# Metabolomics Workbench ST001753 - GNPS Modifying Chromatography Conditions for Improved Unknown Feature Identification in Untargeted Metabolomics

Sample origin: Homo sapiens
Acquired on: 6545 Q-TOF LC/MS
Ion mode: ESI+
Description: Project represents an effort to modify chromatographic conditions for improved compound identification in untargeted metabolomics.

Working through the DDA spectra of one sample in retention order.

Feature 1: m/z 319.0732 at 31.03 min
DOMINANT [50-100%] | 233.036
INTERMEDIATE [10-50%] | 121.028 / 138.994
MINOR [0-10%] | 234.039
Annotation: Fenofibric acid, CC(C)(Oc1ccc(C(=O)c2ccc(Cl)cc2)cc1)C(=O)O; C17H15ClO4, [M+H]+. No standard was run. Likely class: Benzene and substituted derivatives. Confidence 0.97.
Peak assignments: 233.036 = C13H10ClO2+ (*Oc1ccc(C(=O)c2ccc(Cl)cc2)cc1) | 138.994 = C7H4ClO+ (*C(=O)c1ccc(Cl)cc1) | 121.028 = C7H5O2+
Ranked candidates for C17H15ClO4 [M+H]+: Fenofibric acid, CC(C)(Oc1ccc(C(=O)c2ccc(Cl)cc2)cc1)C(=O)O (97%) | none of these (3%)

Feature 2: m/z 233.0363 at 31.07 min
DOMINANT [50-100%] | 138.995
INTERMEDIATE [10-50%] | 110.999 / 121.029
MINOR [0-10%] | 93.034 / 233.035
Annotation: C13H10ClO2+; most likely C13H9ClO2 as [M+H]+. No structure assigned. Likely class: Benzene and substituted derivatives. Confidence 0.99.
Peak assignments: 233.035 = C13H10ClO2+ precursor | 138.995 = C7H4ClO+ (C6H6O lost) | 121.029 = C7H5O2+ | 110.999 = C6H4Cl+
Ranked candidates for C13H9ClO2 [M+H]+: 4-Chloro-4'-hydroxybenzophenone, O=C(c1ccc(O)cc1)c1ccc(Cl)cc1 (7%) | (4-chlorophenyl)-(2-hydroxyphenyl)methanone, O=C(c1ccc(Cl)cc1)c1ccccc1O (4%) | none of these (89%)

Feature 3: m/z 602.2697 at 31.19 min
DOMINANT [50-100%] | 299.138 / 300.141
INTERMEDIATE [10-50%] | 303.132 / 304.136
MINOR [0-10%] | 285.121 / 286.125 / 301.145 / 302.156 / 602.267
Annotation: Unassigned.

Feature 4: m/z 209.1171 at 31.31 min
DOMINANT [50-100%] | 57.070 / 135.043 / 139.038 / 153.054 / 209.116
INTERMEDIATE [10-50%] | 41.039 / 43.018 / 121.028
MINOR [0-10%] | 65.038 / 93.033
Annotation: The ion is C12H17O3+. Confidence 0.99.
Peak assignments: 209.116 = C12H17O3+ precursor | 153.054 = C8H9O3+ (C4H8 lost) | 139.038 = C7H7O3+ (C5H10 lost) | 135.043 = C8H7O2+ (C4H10O lost) | 121.028 = C7H5O2+ (C5H12O lost) | 93.033 = C6H5O+ | 65.038 = C5H5+ | 57.070 = C4H9+ | 43.018 = C2H3O+ | 41.039 = C3H5+

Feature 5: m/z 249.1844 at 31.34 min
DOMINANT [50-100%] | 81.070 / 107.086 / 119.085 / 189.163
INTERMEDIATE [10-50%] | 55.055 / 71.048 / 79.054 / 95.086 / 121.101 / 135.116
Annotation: The ion is C16H25O2+. Confidence 1.00.
Peak assignments: 189.163 = C14H21+ (C2H4O2 lost) | 135.116 = C10H15+ | 121.101 = C9H13+ | 119.085 = C9H11+ | 107.086 = C8H11+ | 95.086 = C7H11+ | 81.070 = C6H9+ | 79.054 = C6H7+ | 71.048 = C4H7O+ | 55.055 = C4H7+

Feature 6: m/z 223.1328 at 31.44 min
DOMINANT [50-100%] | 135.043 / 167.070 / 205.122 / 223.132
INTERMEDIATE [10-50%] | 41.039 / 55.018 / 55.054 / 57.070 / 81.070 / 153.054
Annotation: The ion is C13H19O3+. Confidence 0.99.
Peak assignments: 223.132 = C13H19O3+ precursor | 205.122 = C13H17O2+ (H2O lost) | 167.070 = C9H11O3+ (C4H8 lost) | 153.054 = C8H9O3+ (C5H10 lost) | 135.043 = C8H7O2+ (C5H12O lost) | 81.070 = C6H9+ | 57.070 = C4H9+ | 55.054 = C4H7+ | 55.018 = C3H3O+ | 41.039 = C3H5+

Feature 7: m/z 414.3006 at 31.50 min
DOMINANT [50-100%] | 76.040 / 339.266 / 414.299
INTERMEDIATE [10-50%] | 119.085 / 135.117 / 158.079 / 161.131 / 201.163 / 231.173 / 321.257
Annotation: The ion is C26H40NO3+. Likely class: Steroids and steroid derivatives. Confidence 1.00.
Peak assignments: 414.299 = C26H40NO3+ precursor | 339.266 = C24H35O+ (C2H5NO2 lost) | 321.257 = C24H33+ (C2H7NO3 lost) | 231.173 = C16H23O+ | 201.163 = C15H21+ | 135.117 = C10H15+ | 119.085 = C9H11+ | 76.040 = C2H6NO2+

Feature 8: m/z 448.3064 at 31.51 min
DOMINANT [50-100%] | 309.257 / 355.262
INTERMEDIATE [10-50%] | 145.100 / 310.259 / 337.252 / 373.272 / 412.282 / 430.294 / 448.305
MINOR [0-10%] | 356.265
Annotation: The ion is C26H42NO5+. Likely class: Steroids and steroid derivatives. Confidence 1.00.
Peak assignments: 448.305 = C26H42NO5+ precursor | 430.294 = C26H40NO4+ (H2O lost) | 412.282 = C26H38NO3+ (2 H2O lost) | 373.272 = C24H37O3+ (C2H5NO2 lost) | 355.262 = C24H35O2+ (C2H7NO3 lost) | 337.252 = C24H33O+ | 309.257 = C23H33+ | 145.100 = C11H13+

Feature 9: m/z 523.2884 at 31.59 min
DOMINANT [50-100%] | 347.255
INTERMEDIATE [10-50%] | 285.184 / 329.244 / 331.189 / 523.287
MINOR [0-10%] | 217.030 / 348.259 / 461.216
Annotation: C26H44NaO9+; most likely C26H44O9 as [M+Na]+. No structure assigned. Confidence 0.97.
Peak assignments: 523.287 = C26H44NaO9+ precursor | 347.255 = C20H36NaO3+ | 329.244 = C20H34NaO2+ | 285.184 = C19H25O2+

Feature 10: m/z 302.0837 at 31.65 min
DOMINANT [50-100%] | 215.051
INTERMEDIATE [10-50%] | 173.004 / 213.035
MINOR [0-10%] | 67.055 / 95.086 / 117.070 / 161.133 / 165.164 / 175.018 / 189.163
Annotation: Unassigned.

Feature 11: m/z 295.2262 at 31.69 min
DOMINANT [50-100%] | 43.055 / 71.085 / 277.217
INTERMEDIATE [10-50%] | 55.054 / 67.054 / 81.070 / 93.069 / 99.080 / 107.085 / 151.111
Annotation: The ion is C18H31O3+. Likely class: Fatty Acyls. Confidence 1.00.
Peak assignments: 277.217 = C18H29O2+ (H2O lost) | 151.111 = C10H15O+ | 107.085 = C8H11+ | 99.080 = C6H11O+ | 93.069 = C7H9+ | 81.070 = C6H9+ | 71.085 = C5H11+ | 67.054 = C5H7+ | 55.054 = C4H7+ | 43.055 = C3H7+

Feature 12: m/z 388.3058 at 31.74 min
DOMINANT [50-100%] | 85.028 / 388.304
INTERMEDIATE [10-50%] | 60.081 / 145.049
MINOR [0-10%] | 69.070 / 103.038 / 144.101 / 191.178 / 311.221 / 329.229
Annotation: Level 3: CAR 14:0;O | C21H41NO5 | [M+H]+. The places of the oxygens and of any double bond are not determined.
Peak assignments: 388.304 = C21H42NO5+ precursor | 311.221 = C18H31O4+ (C3H11NO lost) | 145.049 = C6H9O4+ | 85.028 = C4H5O2+ | 60.081 = C3H10N+
